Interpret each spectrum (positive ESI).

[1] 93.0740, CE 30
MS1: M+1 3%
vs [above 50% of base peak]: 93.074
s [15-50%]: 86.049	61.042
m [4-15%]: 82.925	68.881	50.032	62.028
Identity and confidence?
Unknown. Observed at 8.0 min.

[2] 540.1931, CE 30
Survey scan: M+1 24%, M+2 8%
vs [above 50% of base peak]: 226.071 [C10H12NO5+]	209.045 [C10H9O5+]	180.066 [C9H10NO3+]
m [4-15%]: 153.076 [C5H13O5+]	117.055 [C5H9O3+]	69.034 [C4H5O+]	163.039 [C9H7O3+]	162.055 [C9H8NO2+]	208.061 [C10H10NO4+]
w [below 4%]: 167.034
Annotation?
The ion is C21H34NO15+. Estimated probability 0.96. Observed at 8.4 min.

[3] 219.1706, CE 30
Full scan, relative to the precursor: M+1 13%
vs [above 50% of base peak]: 219.171 [C10H23N2O3+ (precursor)]	84.081 [C5H10N+ (loss of C5H13NO3)]	130.086 [C6H12NO2+ (loss of C4H11NO)]
s [15-50%]: 141.001
m [4-15%]: 90.092 [C4H12NO+ (loss of C6H11NO2)]	174.149 [C9H20NO2+ (loss of CH3NO)]	95.049	201.160 [C10H21N2O2+ (loss of H2O)]	156.139 [C9H18NO+ (loss of CH5NO2)]	72.081 [C4H10N+ (loss of C6H13NO3)]
Identity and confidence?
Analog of Lys-C8:0 (CCCCCCCC(=O)NC(CCCCN)C(=O)O); mass difference -54.0470, -C4H6. That gives C10H22N2O3 ([M+H]+). The formula is firmer than the structure. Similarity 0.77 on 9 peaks. Observed at 8.9 min.

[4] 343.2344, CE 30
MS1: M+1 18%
vs [above 50% of base peak]: 343.234 [C16H31N4O4+ (precursor)]	169.134 [C9H17N2O+ (loss of C7H14N2O3)]
m [4-15%]: 84.081 [C5H10N+]	197.129 [C10H17N2O2+ (loss of C6H14N2O2)]	215.139 [C10H19N2O3+ (loss of C6H12N2O)]
w [below 4%]: 155.118	161.129
Which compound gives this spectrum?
Ion C16H31N4O4+, likely [M+H]+ of C16H30N4O4; structure open. Estimated probability 0.76. Observed at 9.1 min.

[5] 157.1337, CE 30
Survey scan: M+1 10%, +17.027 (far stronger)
vs [above 50% of base peak]: 157.134 [C8H17N2O+ (precursor)]	86.060 [C4H8NO+ (loss of C4H9N)]
s [15-50%]: 72.081 [C4H10N+ (loss of C4H7NO)]
m [4-15%]: 129.139 [C7H17N2+ (loss of CO)]	112.112 [C7H14N+ (loss of CH3NO)]
w [below 4%]: 85.076 [C4H9N2+ (loss of C4H8O)]	73.084	111.055	70.065	58.029
Annotation?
The ion is C8H17N2O+. Estimated probability 1.00. Observed at 8.9 min.

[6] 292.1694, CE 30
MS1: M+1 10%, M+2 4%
vs [above 50% of base peak]: 118.069 [C5H12NS+ (loss of C7H14N2O3)]
s [15-50%]: 292.169 [C12H26N3O3S+ (precursor)]	70.065 [C4H8N+]	147.113 [C6H15N2O2+ (loss of C6H11NOS)]
m [4-15%]: 84.081 [C5H10N+]	129.102 [C6H13N2O+ (loss of C6H13NO2S)]	130.087 [C6H12NO2+ (loss of C6H14N2OS)]
w [below 4%]: 274.160	61.011	129.016
What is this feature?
Ion C12H26N3O3S+, likely [M+H]+ of C12H25N3O3S; structure open. Estimated probability 0.99. Observed at 8.8 min.
Structure candidates for C12H25N3O3S [M+H]+, most likely first: CNC(CCSC)C(=O)NC(CCCCN)C(=O)O (in silico), p=12% | other, p=88%

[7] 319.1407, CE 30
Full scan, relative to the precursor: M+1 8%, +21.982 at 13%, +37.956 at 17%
vs [above 50% of base peak]: 319.141 [C15H19N4O4+ (precursor)]	191.082 [C10H11N2O2+ (loss of C5H8N2O2)]
s [15-50%]: 174.055 [C10H8NO2+ (loss of C5H11N3O2)]	146.060 [C9H8NO+ (loss of C6H11N3O3)]	302.115	130.050 [C5H8NO3+ (loss of C10H11N3O)]
m [4-15%]: 84.045 [C4H6NO+]	101.071 [C4H9N2O+]	284.103 [C15H14N3O3+ (loss of H2O + NH3)]
w [below 4%]: 173.071 [C10H9N2O+ (loss of C5H10N2O3)]
Best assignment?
The ion is C15H19N4O4+. Class: Carboxylic acids and derivatives. Estimated probability 0.99. Observed at 7.4 min.

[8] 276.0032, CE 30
vs [above 50% of base peak]: 132.048 [C5H10NOS+ (loss of CH4O4S2)]
s [15-50%]: 196.046 [C6H14NO2S2+ (loss of SO3)]	87.027 [C4H7S+ (loss of C2H7NO5S2)]	128.054 [C6H10NS+ (loss of H4O5S2)]
m [4-15%]: 130.032 [C5H8NOS+ (loss of CH6O4S2)]	129.060	61.011 [C2H5S+]	89.042 [C4H9S+ (loss of C2H5NO5S2)]	85.011 [C4H5S+ (loss of C2H9NO5S2)]
w [below 4%]: 102.037
Annotation?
Ion C6H14NO5S3+, likely [M+H]+ of C6H13NO5S3; structure open. Estimated probability 0.97. Observed at 7.7 min.
Structure candidates for C6H13NO5S3 [M+H]+, most likely first: (5-methylsulfinylpentanethioylamino) hydrogen sulfate, CS(=O)CCCCC(S)=NOS(=O)(=O)O, p=21% | other, p=79%

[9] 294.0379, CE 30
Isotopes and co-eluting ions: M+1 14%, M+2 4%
vs [above 50% of base peak]: 161.995 [C6H5KNO2+ (loss of C5H8O4)]
s [15-50%]: 294.038 [C11H13KNO6+ (precursor)]
m [4-15%]: 171.006 [C5H8KO4+ (loss of C6H5NO2)]
w [below 4%]: 73.029
What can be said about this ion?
The ion is C11H13KNO6+. This ion alone may not settle the call. Estimated probability 0.98. Observed at 8.2 min.

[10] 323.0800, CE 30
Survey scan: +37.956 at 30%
vs [above 50% of base peak]: 147.048 [C6H11O2S+ (loss of C6H8O6)]
s [15-50%]: 119.053 [C5H11OS+]
m [4-15%]: 55.055 [C4H7+]
w [below 4%]: 161.071	323.082 [C12H19O8S+ (precursor)]	65.006	83.049
What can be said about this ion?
C12H19O8S+ fits the precursor and fragments; [M+H]+ of C12H18O8S. Structure not assigned. Observed at 7.2 min.

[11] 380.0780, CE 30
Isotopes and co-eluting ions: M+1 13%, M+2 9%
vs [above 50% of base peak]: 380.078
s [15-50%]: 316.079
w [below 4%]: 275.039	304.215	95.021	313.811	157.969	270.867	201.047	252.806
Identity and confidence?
No confident match or formula. Observed at 7.4 min.

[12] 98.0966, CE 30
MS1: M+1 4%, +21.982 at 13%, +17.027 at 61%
vs [above 50% of base peak]: 98.097 [C6H12N+ (precursor)]	70.065 [C4H8N+ (loss of C2H4)]
s [15-50%]: 56.050 [C3H6N+ (loss of C3H6)]
m [4-15%]: 55.055 [C4H7+ (loss of C2H5N)]
w [below 4%]: 79.055	53.039 [C4H5+ (loss of C2H7N)]	65.006
What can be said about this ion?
The ion is C6H12N+. Estimated probability 1.00. Observed at 7.0 min.

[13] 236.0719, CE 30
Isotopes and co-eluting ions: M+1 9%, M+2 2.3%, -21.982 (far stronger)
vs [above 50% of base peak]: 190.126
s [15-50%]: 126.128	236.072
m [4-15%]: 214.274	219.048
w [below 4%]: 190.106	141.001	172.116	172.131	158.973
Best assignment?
No annotation. Observed at 7.6 min.

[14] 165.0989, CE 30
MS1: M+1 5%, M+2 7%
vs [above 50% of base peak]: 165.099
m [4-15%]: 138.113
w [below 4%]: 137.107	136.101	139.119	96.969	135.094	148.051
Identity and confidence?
Not annotated. Observed at 7.0 min.

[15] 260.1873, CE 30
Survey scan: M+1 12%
vs [above 50% of base peak]: 131.129 [C5H15N4+ (loss of C9H7N)]
s [15-50%]: 130.065 [C9H8N+ (loss of C5H14N4)]	72.081 [C4H10N+ (loss of C10H12N4)]	60.056	114.103 [C5H12N3+ (loss of C9H10N2)]
m [4-15%]: 260.187 [C14H22N5+ (precursor)]
What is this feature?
Ion C14H22N5+, likely [M+H]+ of C14H21N5; structure open. Estimated probability 0.85. Observed at 6.9 min.
Structure candidates for C14H21N5 [M+H]+, most likely first: N=C(N)NCCCCNCc1c[nH]c2ccccc12, p=46% | N=C(NCCCCN)NCc1c[nH]c2ccccc12, p=8% | N=C(N)N(CCCCN)Cc1c[nH]c2ccccc12 (in silico), p=3% | other, p=43%

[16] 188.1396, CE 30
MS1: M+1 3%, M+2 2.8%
vs [above 50% of base peak]: 72.081 [C4H10N+ (loss of C4H8N2O2)]	117.066 [C4H9N2O2+ (loss of C4H9N)]	188.140 [C8H18N3O2+ (precursor)]	171.113 [C8H15N2O2+ (loss of NH3)]
s [15-50%]: 170.118
m [4-15%]: 171.149	124.112	111.092 [C6H11N2+ (loss of C2H7NO2)]	90.055 [C3H8NO2+ (loss of C5H10N2)]	125.096
What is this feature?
Ion C8H18N3O2+, likely [M+H]+ of C8H17N3O2; structure open. Estimated probability 0.90. Observed at 9.1 min.

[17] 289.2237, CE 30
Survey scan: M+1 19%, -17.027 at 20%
vs [above 50% of base peak]: 289.224 [C13H29N4O3+ (precursor)]
s [15-50%]: 72.081 [C4H10N+]	183.113	272.197 [C13H26N3O3+ (loss of NH3)]	218.150 [C9H20N3O3+ (loss of C4H9N)]
m [4-15%]: 254.187 [C13H24N3O2+ (loss of H2O + NH3)]	112.112 [C7H14N+ (loss of C6H15N3O3)]	210.160 [C11H20N3O+ (loss of C2H9NO2)]	156.113 [C7H14N3O+ (loss of C6H15NO2)]	75.092 [C3H11N2+]
Annotation?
Ion C13H29N4O3+, likely [M+H]+ of C13H28N4O3; structure open. Estimated probability 0.98. Observed at 9.0 min.

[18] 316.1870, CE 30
vs [above 50% of base peak]: 84.081 [C5H10N+]
s [15-50%]: 316.187 [C14H26N3O5+ (precursor)]	247.129 [C10H19N2O5+ (loss of C4H7N)]	72.081 [C4H10N+]	141.139 [C8H17N2+ (loss of C6H9NO5)]	70.065 [C4H8N+]	115.123 [C6H15N2+]
m [4-15%]: 98.097 [C6H12N+]	202.071 [C8H12NO5+ (loss of C6H14N2)]	110.097 [C7H12N+]
Best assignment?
Ion formula probably C14H26N3O5+. Estimated probability 0.81. Observed at 8.5 min.

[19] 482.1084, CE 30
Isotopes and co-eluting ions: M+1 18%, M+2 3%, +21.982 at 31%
vs [above 50% of base peak]: 250.038 [C8H12NO6S+]	353.065 [C11H17N2O9S+ (loss of C5H7NO3)]
s [15-50%]: 407.076 [C14H19N2O10S+ (loss of C2H5NO2)]	335.055 [C11H15N2O8S+ (loss of C5H9NO4)]	482.108 [C16H24N3O12S+ (precursor)]	128.017 [C5H6NOS+]	170.027 [C7H8NO2S+]	162.022 [C5H8NO3S+]	219.044
m [4-15%]: 255.043 [C10H11N2O4S+]
Identity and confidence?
Ion C16H24N3O12S+, likely [M+H]+ of C16H23N3O12S; structure open. Class: Carboxylic acids and derivatives. Estimated probability 0.99. Observed at 8.9 min.

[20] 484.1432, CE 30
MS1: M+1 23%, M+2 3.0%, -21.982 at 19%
vs [above 50% of base peak]: 484.143 [C19H27NNaO12+ (precursor)]	143.032 [C4H8NaO4+]
s [15-50%]: 322.090 [C13H17NNaO7+ (loss of C6H10O5)]	185.042 [C6H10NaO5+]	202.048 [C9H9NNaO3+]
w [below 4%]: 364.101 [C15H19NNaO8+ (loss of C4H8O4)]	130.836	150.018	286.070	121.040
Identity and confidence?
Ion C19H27NNaO12+, likely [M+Na]+ of C19H27NO12; structure open. Estimated probability 0.99. Observed at 7.9 min.

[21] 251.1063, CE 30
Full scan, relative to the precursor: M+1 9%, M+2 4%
vs [above 50% of base peak]: 187.108 [C8H15N2O3+ (loss of CH4OS)]	251.106 [C9H19N2O4S+ (precursor)]	170.081 [C8H12NO3+ (loss of CH7NOS)]
s [15-50%]: 234.080 [C9H16NO4S+ (loss of NH3)]	142.050 [C6H8NO3+ (loss of C3H11NOS)]	185.092 [C8H13N2O3+ (loss of CH6OS)]	87.026 [C4H7S+ (loss of C5H12N2O4)]	216.069 [C9H14NO3S+ (loss of H2O + NH3)]
m [4-15%]: 233.096 [C9H17N2O3S+ (loss of H2O)]	159.077 [C6H11N2O3+ (loss of C3H8OS)]
Best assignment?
Ion C9H19N2O4S+, likely [M+H]+ of C9H18N2O4S; structure open. Class: Carboxylic acids and derivatives. Estimated probability 0.96. Observed at 8.3 min.

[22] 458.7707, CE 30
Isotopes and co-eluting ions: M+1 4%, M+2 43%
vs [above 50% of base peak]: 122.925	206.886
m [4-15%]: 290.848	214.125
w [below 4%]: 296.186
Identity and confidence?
Unknown. Observed at 7.0 min.

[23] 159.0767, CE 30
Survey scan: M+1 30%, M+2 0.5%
vs [above 50% of base peak]: 159.076 [C6H11N2O3+ (precursor)]
s [15-50%]: 113.071 [C5H9N2O+ (loss of CH2O2)]
w [below 4%]: 96.052	83.060 [C4H7N2+ (loss of C2H4O3)]	142.004	117.066 [C4H9N2O2+ (loss of C2H2O)]	84.044 [C4H6NO+ (loss of C2H5NO2)]	72.045 [C3H6NO+ (loss of C3H5NO2)]	106.048	72.081
What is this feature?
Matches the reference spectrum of 5-hydroxyectoine. Formula C6H10N2O3, ion [M+H]+, structure CC1=NC(C(=O)O)C(O)CN1. Observed at 8.1 min.

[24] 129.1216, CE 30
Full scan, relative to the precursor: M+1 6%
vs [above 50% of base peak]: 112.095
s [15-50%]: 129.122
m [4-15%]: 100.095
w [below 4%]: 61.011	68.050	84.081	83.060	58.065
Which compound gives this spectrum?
No confident match or formula. Observed at 7.1 min.

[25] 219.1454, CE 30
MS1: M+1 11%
vs [above 50% of base peak]: 189.135 [C7H17N4O2+ (loss of CH2O)]
s [15-50%]: 116.071 [C5H10NO2+ (loss of C3H9N3O)]
m [4-15%]: 70.065 [C4H8N+ (loss of C4H11N3O3)]	74.071	172.108 [C7H14N3O2+ (loss of CH5NO)]	141.001	144.113 [C6H14N3O+ (loss of C2H5NO2)]	95.049 [C6H7O+ (loss of C2H12N4O2)]	158.093 [C6H12N3O2+ (loss of C2H7NO)]	201.135 [C8H17N4O2+ (loss of H2O)]
Best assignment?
Ion C8H19N4O3+, likely [M+H]+ of C8H18N4O3; structure open. Class: Carboxylic acids and derivatives. Estimated probability 0.99. Observed at 9.1 min.

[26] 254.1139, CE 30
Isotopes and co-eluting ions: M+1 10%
vs [above 50% of base peak]: 153.066 [C7H9N2O2+ (loss of C4H7NO2)]
s [15-50%]: 254.114 [C11H16N3O4+ (precursor)]	109.076 [C6H9N2+ (loss of C5H7NO4)]
m [4-15%]: 208.108 [C10H14N3O2+ (loss of CH2O2)]
w [below 4%]: 114.055	236.103	142.086	186.076
Which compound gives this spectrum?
Ion C11H16N3O4+, likely [M+H]+ of C11H15N3O4; structure open. Estimated probability 0.81. Observed at 8.3 min.

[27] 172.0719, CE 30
vs [above 50% of base peak]: 172.072 [C6H10N3O3+ (precursor)]
s [15-50%]: 155.045 [C6H7N2O3+ (loss of NH3)]	128.034 [C5H6NO3+ (loss of CH4N2)]
m [4-15%]: 100.039 [C4H6NO2+ (loss of C2H4N2O)]	145.061 [C5H9N2O3+ (loss of HCN)]
w [below 4%]: 126.055	82.029 [C4H4NO+ (loss of C2H6N2O2)]	109.101	126.066 [C5H8N3O+ (loss of CH2O2)]	127.050 [C5H7N2O2+ (loss of CH3NO)]
Best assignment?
The ion is C6H10N3O3+. Estimated probability 0.99. Observed at 8.9 min.

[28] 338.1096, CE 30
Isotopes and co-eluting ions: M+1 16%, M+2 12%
vs [above 50% of base peak]: 176.056 [C7H14NS2+ (loss of C6H10O5)]
s [15-50%]: 96.081 [C6H10N+]	338.109 [C13H24NO5S2+ (precursor)]	144.084 [C7H14NS+ (loss of C6H10O5S)]
w [below 4%]: 159.011	127.039	85.028	117.000	177.022	103.039
What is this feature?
The ion is C13H24NO5S2+. Estimated probability 0.97. Observed at 7.3 min.

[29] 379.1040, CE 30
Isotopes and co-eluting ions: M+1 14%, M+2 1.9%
vs [above 50% of base peak]: 379.104 [C13H24NaO9S+ (precursor)]	217.051 [C7H14NaO4S+ (loss of C6H10O5)]
s [15-50%]: 171.045	315.105 [C12H20NaO8+ (loss of CH4OS)]
m [4-15%]: 153.052 [C6H10NaO3+]
w [below 4%]: 185.043	155.050	203.052
Annotation?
Ion C13H24NaO9S+, likely [M+Na]+ of C13H24O9S; structure open. Estimated probability 0.98. Observed at 8.4 min.

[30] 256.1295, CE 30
vs [above 50% of base peak]: 155.082 [C7H11N2O2+ (loss of C4H7NO2)]	124.040 [C6H6NO2+ (loss of C5H12N2O2)]
s [15-50%]: 256.129 [C11H18N3O4+ (precursor)]	114.055 [C5H8NO2+ (loss of C6H10N2O2)]
m [4-15%]: 73.029 [C3H5O2+ (loss of C8H13N3O2)]	97.076 [C5H9N2+ (loss of C6H9NO4)]
w [below 4%]: 127.087	83.061	127.050	86.060
What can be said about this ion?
The ion is C11H18N3O4+. Estimated probability 0.96. Observed at 8.4 min.

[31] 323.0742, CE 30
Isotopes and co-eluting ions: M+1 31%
vs [above 50% of base peak]: 323.074 [C13H16NaO8+ (precursor)]	185.042 [C6H10NaO5+ (loss of C7H6O3)]
s [15-50%]: 161.021 [C7H6NaO3+ (loss of C6H10O5)]	203.054 [C6H12NaO6+ (loss of C7H4O2)]	189.094
m [4-15%]: 85.028 [C4H5O2+]
w [below 4%]: 97.029 [C5H5O2+]	97.101	147.048	127.039
Best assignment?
Ion C13H16NaO8+, likely [M+Na]+ of C13H16O8; structure open. Estimated probability 0.95. Observed at 7.5 min.
Structure candidates for C13H16O8 [M+Na]+, most likely first: Benzoic acid + 1O, O-Hex, O=C(O)c1ccccc1OC1OC(CO)C(O)C(O)C1O, p=10% | glucosyl salicylate, O=C(OC1OC(CO)C(O)C(O)C1O)c1ccccc1O, p=7% | other, p=83%

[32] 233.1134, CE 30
vs [above 50% of base peak]: 104.071 [C4H10NO2+ (loss of C5H7NO3)]	72.081 [C4H10N+ (loss of C5H7NO5)]	146.060	216.087 [C9H14NO5+ (loss of NH3)]
s [15-50%]: 233.115 [C9H17N2O5+ (precursor)]	170.082 [C8H12NO3+ (loss of CH5NO2)]	84.045 [C4H6NO+ (loss of C5H11NO4)]	86.060 [C4H8NO+ (loss of C5H9NO4)]
m [4-15%]: 198.075 [C9H12NO4+ (loss of H2O + NH3)]	130.050 [C5H8NO3+ (loss of C4H9NO2)]
Annotation?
Ion C9H17N2O5+, likely [M+H]+ of C9H16N2O5; structure open. Estimated probability 0.97. Observed at 8.2 min.
Structure candidates for C9H16N2O5 [M+H]+, most likely first: gamma-Glutamyl-GABA, NC(CCC(=O)NCCCC(=O)O)C(=O)O, p=34% | other, p=66%

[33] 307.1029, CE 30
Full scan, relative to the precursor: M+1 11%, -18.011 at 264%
vs [above 50% of base peak]: 127.039 [C6H7O3+ (loss of C6H12O6)]
s [15-50%]: 97.029 [C5H5O2+]	85.029 [C4H5O2+]	143.082	145.050 [C6H9O4+ (loss of C6H10O5)]
m [4-15%]: 109.029 [C6H5O2+ (loss of C6H14O7)]	99.044 [C5H7O2+]	145.086 [C7H13O3+ (loss of C5H6O6)]	81.034 [C5H5O+]	69.034 [C4H5O+]
Identity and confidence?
The ion is C12H19O9+. Estimated probability 1.00. Observed at 8.3 min.

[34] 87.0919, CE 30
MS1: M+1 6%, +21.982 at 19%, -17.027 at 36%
vs [above 50% of base peak]: 70.065 [C4H8N+ (loss of NH3)]
s [15-50%]: 87.092 [C4H11N2+ (precursor)]
m [4-15%]: 70.073	53.039	70.029
w [below 4%]: 58.065	58.061
Which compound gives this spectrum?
The ion is C4H11N2+. This ion alone may not settle the call. Estimated probability 0.97. Observed at 7.1 min.

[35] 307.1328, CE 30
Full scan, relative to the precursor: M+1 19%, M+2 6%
vs [above 50% of base peak]: 243.134 [C11H19N2O4+ (loss of CH4OS)]	161.063 [C7H13O2S+ (loss of C5H10N2O3)]	307.133 [C12H23N2O5S+ (precursor)]
s [15-50%]: 201.088 [C8H13N2O4+ (loss of C4H10OS)]	289.122 [C12H21N2O4S+ (loss of H2O)]
m [4-15%]: 262.111 [C11H20NO4S+ (loss of CH3NO)]	130.050 [C5H8NO3+ (loss of C7H15NO2S)]	102.055 [C4H8NO2+]	160.079 [C7H14NOS+ (loss of C5H9NO4)]	148.061 [C5H10NO4+ (loss of C7H13NOS)]
Which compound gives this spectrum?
Ion formula probably C12H23N2O5S+. Estimated probability 0.84. Observed at 8.2 min.

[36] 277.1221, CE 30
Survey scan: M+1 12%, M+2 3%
vs [above 50% of base peak]: 277.122 [C11H21N2O4S+ (precursor)]
s [15-50%]: 131.053 [C6H11OS+ (loss of C5H10N2O3)]	130.050 [C5H8NO3+ (loss of C6H13NOS)]	84.045 [C4H6NO+ (loss of C7H15NO3S)]
m [4-15%]: 148.061 [C5H10NO4+ (loss of C6H11NS)]	102.055 [C4H8NO2+ (loss of C7H13NO2S)]	130.068 [C6H12NS+ (loss of C5H9NO4)]	214.835	85.028 [C4H5O2+ (loss of C7H16N2O2S)]
w [below 4%]: 82.065 [C5H8N+ (loss of C6H13NO4S)]
Which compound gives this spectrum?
Ion C11H21N2O4S+, likely [M+H]+ of C11H20N2O4S; structure open. Estimated probability 0.79. Observed at 7.5 min.

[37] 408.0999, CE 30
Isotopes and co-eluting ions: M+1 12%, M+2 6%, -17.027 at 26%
vs [above 50% of base peak]: 85.029 [C4H5O2+]	145.050 [C6H9O4+]
s [15-50%]: 163.060	127.039 [C6H7O3+]	97.029 [C5H5O2+]
m [4-15%]: 109.029 [C6H5O2+]	91.039 [C3H7O3+]	69.034 [C4H5O+]	229.021 [C6H13O5S2+ (loss of C6H13NO5)]	61.029 [C2H5O2+]
Identity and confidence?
Ion C12H26NO10S2+, likely [M+NH4]+ of C12H22O10S2; structure open. Estimated probability 0.98. Observed at 8.0 min.
Structure candidates for C12H22O10S2 [M+NH4]+, most likely first: OCC1OC(SSC2OC(CO)C(O)C(O)C2O)C(O)C(O)C1O, p=34% | OCC1OC(OC2C(CO)OC(SS)C(O)C2O)C(O)C(O)C1O (in silico), p=4% | OCC1OC(OC2C(SS)OC(CO)C(O)C2O)C(O)C(O)C1O (in silico), p=3% | other, p=59%

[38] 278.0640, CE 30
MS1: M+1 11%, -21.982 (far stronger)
vs [above 50% of base peak]: 146.021 [C6H5NNaO2+ (loss of C5H8O4)]
m [4-15%]: 278.064 [C11H13NNaO6+ (precursor)]	155.032 [C5H8NaO4+ (loss of C6H5NO2)]	102.032 [C5H5NNa+ (loss of C6H8O6)]
w [below 4%]: 73.028
Best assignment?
Ion C11H13NNaO6+, likely [M+Na]+ of C11H13NO6; structure open. Estimated probability 0.97. Observed at 8.2 min.
Structure candidates for C11H13NO6 [M+Na]+, most likely first: ribosylnicotinic acid, O=C([O-])c1ccc[n+](C2OC(CO)C(O)C2O)c1, p=12% | O=C(OC1OCC(O)C(O)C1O)c1ccccn1 (in silico), p=11% | O=C(OC1OC(CO)C(O)C1O)c1cccnc1, p=6% | O=C([O-])c1ccc[n+](C2OCC(O)C(O)C2O)c1, p=6% | other, p=65%

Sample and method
Species: Arabidopsis thaliana
MS platform: Thermo Q Exactive HF hybrid Orbitrap
Sample: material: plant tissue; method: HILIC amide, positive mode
Study: Arabidopsis Nit1 knockout metabolomics
